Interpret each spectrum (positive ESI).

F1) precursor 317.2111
317.2110[59] "precursor"
272.2089[5]
271.2055[19] "C19H27O+ loss of CH2O2"
253.1945[4] "C19H25+ loss of CH2O2 + H2O"
229.1590[6] "C16H21O+ loss of C4H8O2"
215.1431[6] "C15H19O+ loss of C5H10O2"
211.1482[3]
201.1278[3]
197.1325[3]
189.1275[12] "C13H17O+ loss of C7H12O2"
175.1117[6] "C12H15O+ loss of C8H14O2"
173.1322[3]
163.1118[7] "C11H15O+ loss of C9H14O2"
161.1322[3]
161.0961[3]
150.0994[12]
149.0961[100] "C10H13O+ loss of C10H16O2"
147.1168[5] "C11H15+ loss of C9H14O3"
147.0806[11] "C10H11O+ loss of C10H18O2"
139.1117[8] "C9H15O+ loss of C11H14O2"
135.1169[6] "C10H15+ loss of C10H14O3"
133.1012[4]
133.0649[3]
131.0855[3]
125.0964[4] "C8H13O+ loss of C12H16O2"
123.1170[5] "C9H15+ loss of C11H14O3"
121.1014[6]
121.0650[3]
109.1015[16] "C8H13+"
107.0859[5] "C8H11+"
107.0495[7] "C7H7O+"
105.0703[3]
95.0859[6] "C7H11+"
93.0703[4]
81.0704[4]
69.0705[3]
-> Composition C20H29O3+; not identified further. Class: Prenol lipids. Retention 9.0 min.

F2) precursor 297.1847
297.1830[30] "precursor"
282.2802[30]
281.1866[12]
253.1946[34] "C19H25+ loss of CO2"
253.1574[13]
251.1790[11] "C19H23+ loss of CH2O2"
228.1100[19]
227.1068[100] "C15H15O2+ loss of C5H10"
221.1327[9] "C17H17+ loss of C3H8O2"
217.2705[42]
211.1482[28] "C16H19+ loss of C4H6O2"
209.1331[10] "C16H17+ loss of C4H8O2"
199.1114[56] "C14H15O+ loss of C6H10O"
197.1322[20] "C15H17+ loss of C5H8O2"
183.1163[12] "C14H15+ loss of C6H10O2"
181.1021[9] "C14H13+ loss of C6H12O2"
169.1002[13]
159.1172[12] "C12H15+ loss of C8H10O2"
157.1005[8] "C12H13+ loss of C8H12O2"
155.0856[28] "C12H11+ loss of C8H14O2"
145.1012[18] "C11H13+ loss of C9H12O2"
133.1017[9]
131.0854[14] "C10H11+ loss of C10H14O2"
121.1010[8]
109.1009[11] "C8H13+ loss of C12H12O2"
107.0858[13] "C8H11+ loss of C12H14O2"
95.0859[22] "C7H11+"
93.0702[9] "C7H9+"
83.0861[31] "C6H11+"
81.0702[22] "C6H9+"
74.0970[20]
69.0704[13] "C5H9+"
67.0548[13] "C5H7+"
58.0658[9]
57.0706[11] "C4H9+"
55.0549[25] "C4H7+"
-> Composition C20H25O2+; not identified further. Retention 8.8 min.
Possible structures for C20H26O3 [M+H-H2O]+ (probability): 4-Oxoretinoic acid, CC(C=CC1=C(C)C(=O)CCC1(C)C)=CC=CC(C)=CC(=O)O: 0.14; other: 0.86

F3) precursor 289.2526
289.2509[10] "precursor"
271.2410[7]
219.2758[9]
219.2500[10]
191.1792[27] "C14H23+ loss of C6H10O"
189.1638[6] "C14H21+ loss of C6H12O"
187.1476[6] "C14H19+ loss of C6H14O"
175.1476[7] "C13H19+ loss of C7H14O"
173.1320[8] "C13H17+ loss of C7H16O"
161.1325[9] "C12H17+ loss of C8H16O"
159.1167[10] "C12H15+ loss of C8H18O"
153.1267[9] "C10H17O+ loss of C10H16"
149.1319[8] "C11H17+ loss of C9H16O"
147.1166[9] "C11H15+ loss of C9H18O"
145.1015[6] "C11H13+ loss of C9H20O"
137.1325[22] "C10H17+ loss of C10H16O"
135.1173[10] "C10H15+ loss of C10H18O"
133.1010[9]
131.0860[5] "C10H11+ loss of C10H22O"
123.1167[9] "C9H15+ loss of C11H18O"
123.0805[5] "C8H11O+ loss of C12H22"
121.1014[16]
119.0854[10] "C9H11+ loss of C11H22O"
109.1016[20] "C8H13+ loss of C12H20O"
107.0858[17] "C8H11+ loss of C12H22O"
105.0698[8] "C8H9+ loss of C12H24O"
95.0860[25] "C7H11+ loss of C13H22O"
93.0704[10] "C7H9+ loss of C13H24O"
90.9775[23]
83.0859[6] "C6H11+"
82.0736[6]
81.0704[100] "C6H9+"
74.0969[7]
69.0703[11] "C5H9+"
67.0547[8] "C5H7+"
57.0705[6] "C4H9+"
-> Composition C20H33O+; not identified further. Retention 8.5 min.

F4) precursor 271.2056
271.2057[88] "precursor"
253.1947[19] "C19H25+ loss of H2O"
243.2105[9] "C18H27+ loss of CO"
229.1591[9] "C16H21O+ loss of C3H6"
227.1790[17] "C17H23+ loss of C2H4O"
215.1432[30] "C15H19O+ loss of C4H8"
203.1431[18] "C14H19O+ loss of C5H8"
201.1274[14] "C14H17O+ loss of C5H10"
197.1329[13] "C15H17+ loss of C4H10O"
189.1274[42] "C13H17O+ loss of C6H10"
187.1488[9] "C14H19+ loss of C5H8O"
173.1327[16] "C13H17+ loss of C6H10O"
171.1176[8] "C13H15+ loss of C6H12O"
161.1326[11] "C12H17+ loss of C7H10O"
161.0965[9] "C11H13O+ loss of C8H14"
159.1172[13] "C12H15+ loss of C7H12O"
149.1324[9] "C11H17+ loss of C8H10O"
149.0962[23] "C10H13O+ loss of C9H14"
147.1171[10] "C11H15+ loss of C8H12O"
147.0805[16] "C10H11O+ loss of C9H16"
145.1012[16] "C11H13+ loss of C8H14O"
135.1169[12] "C10H15+ loss of C9H12O"
133.1014[14]
131.0859[8] "C10H11+ loss of C9H16O"
123.1168[10] "C9H15+ loss of C10H12O"
121.1013[17]
119.0857[13] "C9H11+ loss of C10H16O"
110.1047[10]
109.1015[100] "C8H13+ loss of C11H14O"
107.0859[17] "C8H11+ loss of C11H16O"
105.0701[13] "C8H9+ loss of C11H18O"
95.0859[38] "C7H11+ loss of C12H16O"
93.0704[17] "C7H9+ loss of C12H18O"
81.0704[32] "C6H9+ loss of C13H18O"
69.0705[12] "C5H9+"
67.0549[9] "C5H7+"
-> Composition C19H27O+; not identified further. Retention 8.9 min.

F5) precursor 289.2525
289.2515[12] "precursor"
271.2411[8]
215.1789[4] "C16H23+ loss of C4H10O"
203.1794[4] "C15H23+ loss of C5H10O"
191.1793[7] "C14H23+ loss of C6H10O"
187.1483[7] "C14H19+ loss of C6H14O"
175.1477[4] "C13H19+ loss of C7H14O"
173.1330[5] "C13H17+ loss of C7H16O"
163.1480[5] "C12H19+ loss of C8H14O"
161.1323[4] "C12H17+ loss of C8H16O"
159.1169[6] "C12H15+ loss of C8H18O"
153.1273[11] "C10H17O+ loss of C10H16"
149.1326[8] "C11H17+ loss of C9H16O"
147.1169[7] "C11H15+ loss of C9H18O"
145.1009[4]
137.1326[20] "C10H17+ loss of C10H16O"
135.1171[7] "C10H15+ loss of C10H18O"
133.1014[8]
123.1171[9] "C9H15+ loss of C11H18O"
121.1016[10]
119.0858[6] "C9H11+ loss of C11H22O"
109.1016[12] "C8H13+ loss of C12H20O"
107.0860[11] "C8H11+ loss of C12H22O"
105.0698[4] "C8H9+ loss of C12H24O"
95.0860[21] "C7H11+ loss of C13H22O"
93.0704[9] "C7H9+ loss of C13H24O"
90.9773[6]
89.0602[7]
83.0861[5] "C6H11+"
82.0737[6]
81.0705[100] "C6H9+"
71.0498[5] "C4H7O+"
69.0706[8] "C5H9+"
67.0548[4] "C5H7+"
57.0706[7] "C4H9+"
55.0549[4] "C4H7+"
-> Composition C20H33O+; not identified further. Retention 9.0 min.

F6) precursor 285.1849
285.1841[22] "precursor"
269.2251[12]
239.1783[13]
225.1264[22]
219.9256[21]
213.1254[10]
211.1119[14] "C15H15O+ loss of C4H10O"
209.1311[10]
199.1479[9] "C15H19+ loss of C4H6O2"
197.1332[26] "C15H17+ loss of C4H8O2"
187.1100[9]
185.1311[11]
183.1164[13] "C14H15+ loss of C5H10O2"
173.1322[12] "C13H17+ loss of C6H8O2"
171.1157[11]
161.1322[10] "C12H17+ loss of C7H8O2"
159.1160[15]
155.0853[10] "C12H11+ loss of C7H14O2"
147.0798[13] "C10H11O+ loss of C9H14O"
145.1009[10] "C11H13+ loss of C8H12O2"
145.0643[19] "C10H9O+ loss of C9H16O"
135.1166[10] "C10H15+ loss of C9H10O2"
133.1010[16]
131.0852[14] "C10H11+ loss of C9H14O2"
121.1010[11]
119.0855[16] "C9H11+ loss of C10H14O2"
109.1011[21] "C8H13+ loss of C11H12O2"
107.0854[12] "C8H11+ loss of C11H14O2"
95.0858[26] "C7H11+ loss of C12H14O2"
93.0700[13] "C7H9+ loss of C12H16O2"
90.9768[20]
85.0653[100] "C5H9O+"
83.0859[11] "C6H11+"
81.0702[23] "C6H9+"
69.0703[16] "C5H9+"
67.0547[10] "C5H7+"
-> Composition C19H25O2+; not identified further. Retention 8.5 min.

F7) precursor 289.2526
289.2502[6] "precursor"
218.0791[17]
192.1822[15]
191.1795[100] "C14H23+ loss of C6H10O"
191.1438[15] "C13H19O+ loss of C7H14"
175.1476[6] "C13H19+ loss of C7H14O"
173.1329[7] "C13H17+ loss of C7H16O"
163.1477[5] "C12H19+ loss of C8H14O"
161.1320[7] "C12H17+ loss of C8H16O"
159.1167[9] "C12H15+ loss of C8H18O"
149.1331[17] "C11H17+ loss of C9H16O"
147.1170[35] "C11H15+ loss of C9H18O"
145.1011[14] "C11H13+ loss of C9H20O"
137.1322[7] "C10H17+ loss of C10H16O"
135.1169[15] "C10H15+ loss of C10H18O"
133.1011[8]
131.0856[6] "C10H11+ loss of C10H22O"
123.1171[13] "C9H15+ loss of C11H18O"
123.0807[5] "C8H11O+ loss of C12H22"
121.1015[19]
119.0857[10] "C9H11+ loss of C11H22O"
113.0962[7] "C7H13O+ loss of C13H20"
109.1012[18] "C8H13+ loss of C12H20O"
107.0858[14] "C8H11+ loss of C12H22O"
105.0703[13] "C8H9+ loss of C12H24O"
95.0860[32] "C7H11+ loss of C13H22O"
93.0703[7] "C7H9+ loss of C13H24O"
90.9771[22]
85.0655[5] "C5H9O+"
83.0858[9] "C6H11+"
81.0705[22] "C6H9+"
71.0863[5] "C5H11+"
69.0704[11] "C5H9+"
67.0549[7] "C5H7+"
57.0706[7] "C4H9+"
55.0550[6] "C4H7+"
-> Composition C20H33O+; not identified further. Retention 8.7 min.

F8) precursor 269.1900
269.1893[31] "precursor"
253.1947[15]
227.1424[8] "C16H19O+ loss of C3H6"
219.9189[11]
211.1469[12]
209.1319[14] "C16H17+ loss of C3H8O"
199.1481[16] "C15H19+ loss of C4H6O"
197.1316[15]
187.1115[12] "C13H15O+ loss of C6H10"
185.1324[15] "C14H17+ loss of C5H8O"
183.1166[9] "C14H15+ loss of C5H10O"
173.1326[13] "C13H17+ loss of C6H8O"
171.1166[12] "C13H15+ loss of C6H10O"
169.1009[9] "C13H13+ loss of C6H12O"
161.1329[7] "C12H17+ loss of C7H8O"
159.1169[22] "C12H15+ loss of C7H10O"
159.0797[8] "C11H11O+ loss of C8H14"
157.1008[11] "C12H13+ loss of C7H12O"
155.0853[10] "C12H11+ loss of C7H14O"
148.1200[10]
147.1171[100] "C11H15+ loss of C8H10O"
145.1013[25] "C11H13+ loss of C8H12O"
143.0850[10] "C11H11+ loss of C8H14O"
133.1009[16]
131.0853[12] "C10H11+ loss of C9H14O"
121.1011[12]
119.0858[13] "C9H11+ loss of C10H14O"
109.1017[20] "C8H13+ loss of C11H12O"
107.0860[18] "C8H11+ loss of C11H14O"
105.0700[8] "C8H9+ loss of C11H16O"
95.0861[23] "C7H11+ loss of C12H14O"
83.0857[8] "C6H11+ loss of C13H14O"
81.0703[18] "C6H9+ loss of C13H16O"
69.0702[9] "C5H9+"
67.0547[8] "C5H7+"
55.0548[8] "C4H7+"
-> Composition C19H25O+; not identified further. May be an in-source fragment. Retention 8.6 min.

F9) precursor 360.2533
302.2178[7]
301.2166[31] "C20H29O2+ loss of C2H5NO"
283.2050[8]
256.2148[24]
255.2104[100] "C19H27+ loss of C3H7NO3"
219.0901[15] "C12H13NO3+•"
205.1226[7] "C13H17O2+ loss of C9H17NO"
199.1479[22] "C15H19+ loss of C7H15NO3"
193.1222[11] "C12H17O2+ loss of C10H17NO"
185.1325[6] "C14H17+ loss of C8H17NO3"
173.1323[13] "C13H17+ loss of C9H17NO3"
171.1167[6] "C13H15+ loss of C9H19NO3"
167.1064[12] "C10H15O2+ loss of C12H19NO"
165.1277[15] "C11H17O+ loss of C11H17NO2"
161.1325[10] "C12H17+ loss of C10H17NO3"
159.1170[16] "C12H15+"
149.1321[6] "C11H17+"
147.1168[40] "C11H15+"
145.1009[15] "C11H13+"
143.0854[6] "C11H11+"
139.1116[7] "C9H15O+"
135.1171[22] "C10H15+"
133.1011[19]
131.0857[6] "C10H11+"
123.1167[7] "C9H15+"
121.1013[22]
119.0860[7] "C9H11+"
109.1017[27] "C8H13+"
107.0859[14] "C8H11+"
105.0702[12] "C8H9+"
97.1016[10] "C7H13+"
95.0860[21] "C7H11+"
90.9769[12]
81.0704[14] "C6H9+"
74.0971[33] "C4H12N+"
60.0452[34] "C2H6NO+"
-> Likely formula C22H33NO3 ([M+H]+, ion C22H34NO3+). Retention 8.6 min.

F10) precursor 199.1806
199.1807[22] "precursor"
159.1170[3]
159.0810[3]
158.0029[2]
157.1003[2]
155.9749[3]
146.9611[4]
145.1010[3]
143.0856[2]
135.9454[2]
131.9740[3]
131.0856[2]
128.9505[6]
125.0025[8]
119.0859[2]
117.1026[2]
116.1060[2]
107.0856[2]
106.9920[6]
100.0761[29] "C5H10NO+ loss of C6H13N"
95.0860[2]
83.0860[8] "C6H11+ loss of C5H12N2O"
75.1002[3]
74.0970[100] "C4H12N+ loss of C7H11NO"
72.0451[9] "C3H6NO+ loss of C8H17N"
69.0704[2]
63.8964[2]
57.0705[3]
57.0341[4]
55.9352[2]
55.0549[4] "C4H7+ loss of C7H16N2O"
-> Likely formula C11H22N2O ([M+H]+, ion C11H23N2O+). Class: Organic carbonic acids and derivatives. Retention 8.6 min.
Possible structures for C11H22N2O [M+H]+ (probability): 3-cyclohexyl-1,1-diethylurea, CCN(CC)C(=O)NC1CCCCC1: 0.45; other: 0.55

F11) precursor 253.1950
253.1948[100] "precursor"
238.1719[3]
224.1563[4] "C17H20+•"
212.1514[6]
211.1478[36] "C16H19+ loss of C3H6"
210.1402[9] "C16H18+•"
209.1311[3]
198.1361[6]
197.1325[27] "C15H17+ loss of C4H8"
195.1166[4] "C15H15+ loss of C4H10"
185.1328[5] "C14H17+ loss of C5H8"
183.1167[18] "C14H15+ loss of C5H10"
173.1323[11] "C13H17+ loss of C6H8"
171.1167[9] "C13H15+ loss of C6H10"
169.1010[17] "C13H13+ loss of C6H12"
160.1199[3]
159.1167[25] "C12H15+ loss of C7H10"
157.1013[4] "C12H13+ loss of C7H12"
156.0889[5]
155.0854[28] "C12H11+ loss of C7H14"
147.1167[4] "C11H15+ loss of C8H10"
143.0854[6] "C11H11+ loss of C8H14"
141.0698[7] "C11H9+ loss of C8H16"
133.1013[6]
131.0855[5] "C10H11+ loss of C9H14"
130.1591[5]
129.0698[4] "C10H9+ loss of C9H16"
117.0701[10] "C9H9+ loss of C10H16"
109.1014[3] "C8H13+ loss of C11H12"
107.0859[3] "C8H11+ loss of C11H14"
95.0859[10] "C7H11+ loss of C12H14"
83.0859[5] "C6H11+ loss of C13H14"
81.0703[7] "C6H9+ loss of C13H16"
69.0704[7] "C5H9+ loss of C14H16"
57.0705[5] "C4H9+ loss of C15H16"
55.0549[4] "C4H7+ loss of C15H18"
-> Composition C19H25+; not identified further. Retention 8.9 min.

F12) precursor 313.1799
313.1776[11] "precursor"
297.1833[10]
296.1719[22]
295.1691[100] "C20H23O2+ loss of H2O"
270.1940[10]
269.1899[54] "C19H25O+ loss of CO2"
267.1714[7]
255.2087[16]
255.1730[12]
253.1945[8]
241.1957[7] "C18H25+ loss of C2O3"
227.1418[9]
225.0918[10] "C15H13O2+ loss of C5H12O"
199.1121[8] "C14H15O+ loss of C6H10O2"
187.1114[26] "C13H15O+ loss of C7H10O2"
185.1316[7]
185.0959[12] "C13H13O+ loss of C7H12O2"
173.1322[25] "C13H17+ loss of C7H8O3"
159.1165[15] "C12H15+ loss of C8H10O3"
147.1166[10] "C11H15+ loss of C9H10O3"
147.0802[12] "C10H11O+ loss of C10H14O2"
145.1005[9] "C11H13+ loss of C9H12O3"
145.0647[7] "C10H9O+ loss of C10H16O2"
133.1012[49]
131.0856[10] "C10H11+ loss of C10H14O3"
121.1012[8]
119.0855[7] "C9H11+ loss of C11H14O3"
109.1014[58] "C8H13+"
107.0856[10] "C8H11+"
105.0699[7] "C8H9+"
95.0857[14] "C7H11+"
93.0702[7] "C7H9+"
81.0704[13] "C6H9+"
74.0968[13]
69.0704[7] "C5H9+"
57.0707[8] "C4H9+"
-> Composition C20H25O3+; not identified further. Retention 8.7 min.

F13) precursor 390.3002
390.2985[1] "precursor"
319.2240[1]
318.2133[2]
317.2112[8] "C20H29O3+ loss of C4H11N"
303.3374[1]
300.2030[5]
299.2010[15]
272.2090[10]
271.2057[46] "C19H27O+ loss of C5H13NO2"
243.2109[1]
219.1747[1]
192.8784[1]
182.8966[1]
161.0620[1]
149.1326[1]
149.0238[2]
121.1007[2]
119.0851[1]
110.1050[2]
109.1015[18] "C8H13+"
100.1307[1]
95.0857[3]
93.0703[1]
89.0604[2]
83.0857[1]
81.0707[1]
80.9481[1]
75.1002[5]
74.0971[100]
69.0704[2]
57.0706[10] "C4H9+"
-> Composition C24H40NO3+; not identified further. Retention 8.9 min.

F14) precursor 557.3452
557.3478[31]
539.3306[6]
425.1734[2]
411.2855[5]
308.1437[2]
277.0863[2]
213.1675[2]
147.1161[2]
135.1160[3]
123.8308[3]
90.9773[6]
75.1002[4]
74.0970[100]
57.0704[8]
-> Unassigned. Retention 8.9 min.

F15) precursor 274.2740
274.2742[100] "precursor"
256.2641[7] "C16H34NO+ loss of H2O"
229.1579[4]
171.1157[4]
163.1126[4]
161.1329[4]
159.1167[6]
151.0743[4]
149.0960[3]
147.1165[6]
145.1014[4]
137.0964[3]
135.0810[4]
133.1006[4]
123.1170[4] "C9H15+ loss of C7H21NO2"
123.0807[5]
121.1017[5]
119.0855[5]
109.1015[10] "C8H13+ loss of C8H23NO2"
109.0649[6]
107.0864[6] "C8H11+ loss of C8H25NO2"
106.0866[10]
105.0701[5]
102.0914[4]
97.0653[4] "C6H9O+ loss of C10H27NO"
95.0859[9] "C7H11+ loss of C9H25NO2"
93.0703[4] "C7H9+ loss of C9H27NO2"
91.0552[3]
88.0760[13]
83.0859[5] "C6H11+ loss of C10H25NO2"
81.0703[6] "C6H9+ loss of C10H27NO2"
73.0289[7] "C3H5O2+"
71.0862[3] "C5H11+"
70.0657[6]
69.0705[9] "C5H9+"
57.0705[9] "C4H9+"
-> Composition C16H36NO2+; not identified further. Retention 8.6 min.

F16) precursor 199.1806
199.1807[22] "precursor"
177.9561[3]
173.1325[3]
171.1165[2]
159.1169[4]
157.1013[3]
155.0848[2]
152.0312[2]
146.9609[4]
145.1014[5]
143.0864[3]
131.9741[3]
128.9508[5]
125.0028[7]
117.1024[3]
107.0859[2]
106.9921[4]
102.0912[2]
100.0761[28] "C5H10NO+ loss of C6H13N"
95.0858[2]
93.0702[2]
88.0760[5] "C4H10NO+ loss of C7H13N"
83.0860[8] "C6H11+ loss of C5H12N2O"
81.0704[3]
75.1003[4]
74.0970[100] "C4H12N+ loss of C7H11NO"
73.0286[2]
72.0450[9] "C3H6NO+ loss of C8H17N"
71.0862[2]
71.0497[2]
69.0704[3]
58.0658[2]
57.0705[5] "C4H9+ loss of C7H14N2O"
57.0341[5] "C3H5O+ loss of C8H18N2"
55.9350[3]
55.0549[4]
-> Likely formula C11H22N2O ([M+H]+, ion C11H23N2O+). Retention 8.7 min.
Possible structures for C11H22N2O [M+H]+ (probability): 3-cyclohexyl-1,1-diethylurea, CCN(CC)C(=O)NC1CCCCC1: 0.45; other: 0.55

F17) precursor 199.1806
199.1802[21] "precursor"
173.1325[2]
171.1163[2]
159.1166[5]
158.0030[2]
157.1008[3]
157.0642[3]
146.9609[3]
145.1009[7]
143.0855[4]
135.9454[3]
131.0858[4]
128.9509[5]
125.0025[5]
115.9792[3]
106.9919[6]
105.0696[3]
100.0760[27] "C5H10NO+ loss of C6H13N"
93.0702[3]
91.0543[2]
88.0757[2]
83.0859[6] "C6H11+ loss of C5H12N2O"
81.0701[3]
75.0999[3]
74.0970[100] "C4H12N+ loss of C7H11NO"
72.0449[9] "C3H6NO+ loss of C8H17N"
69.0706[2]
61.0115[2]
57.0341[5] "C3H5O+ loss of C8H18N2"
55.9350[4]
55.0549[3]
-> Likely formula C11H22N2O ([M+H]+, ion C11H23N2O+). Retention 8.9 min.
Possible structures for C11H22N2O [M+H]+ (probability): 3-cyclohexyl-1,1-diethylurea, CCN(CC)C(=O)NC1CCCCC1: 0.45; other: 0.55

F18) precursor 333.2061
333.2048[22] "precursor"
317.2108[16]
300.2034[16]
299.2007[69]
272.2091[23]
271.2056[100] "C19H27O+ loss of CH2O3"
253.1954[43] "C19H25+ loss of CH4O4"
219.1376[12] "C14H19O2+ loss of C6H10O2"
217.1589[24] "C15H21O+ loss of C5H8O3"
211.1480[10] "C16H19+ loss of C4H10O4"
201.1272[11] "C14H17O+ loss of C6H12O3"
197.1331[15] "C15H17+ loss of C5H12O4"
193.1223[10] "C12H17O2+ loss of C8H12O2"
183.1169[10] "C14H15+ loss of C6H14O4"
171.1171[15] "C13H15+ loss of C7H14O4"
159.1169[11] "C12H15+ loss of C8H14O4"
149.0963[39] "C10H13O+ loss of C10H16O3"
147.1169[26] "C11H15+ loss of C9H14O4"
145.1011[23] "C11H13+ loss of C9H16O4"
137.0965[13] "C9H13O+ loss of C11H16O3"
135.1171[16] "C10H15+ loss of C10H14O4"
133.1015[19]
131.0859[20] "C10H11+"
123.1170[61] "C9H15+"
123.0805[50] "C8H11O+"
121.1015[51]
119.0856[12] "C9H11+"
109.1015[23] "C8H13+"
107.0859[59] "C8H11+"
105.0706[9] "C8H9+"
95.0858[18] "C7H11+"
93.0703[18] "C7H9+"
81.0705[16] "C6H9+"
74.0970[9]
71.0497[17] "C4H7O+"
69.0704[10] "C5H9+"
-> Composition C20H29O4+; not identified further. Retention 9.0 min.

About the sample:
Source given for the study: environmental samples
MS platform: Q Exactive HF
Preparation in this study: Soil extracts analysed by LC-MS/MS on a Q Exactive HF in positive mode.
Material: forest soil
Setting: forest
Method: positive mode LC-MS/MS, Q Exactive HF
Study: Tuebingen Forest Soil Meta-Metabolome
Keywords: Soil, Meta-Metabolome
Repository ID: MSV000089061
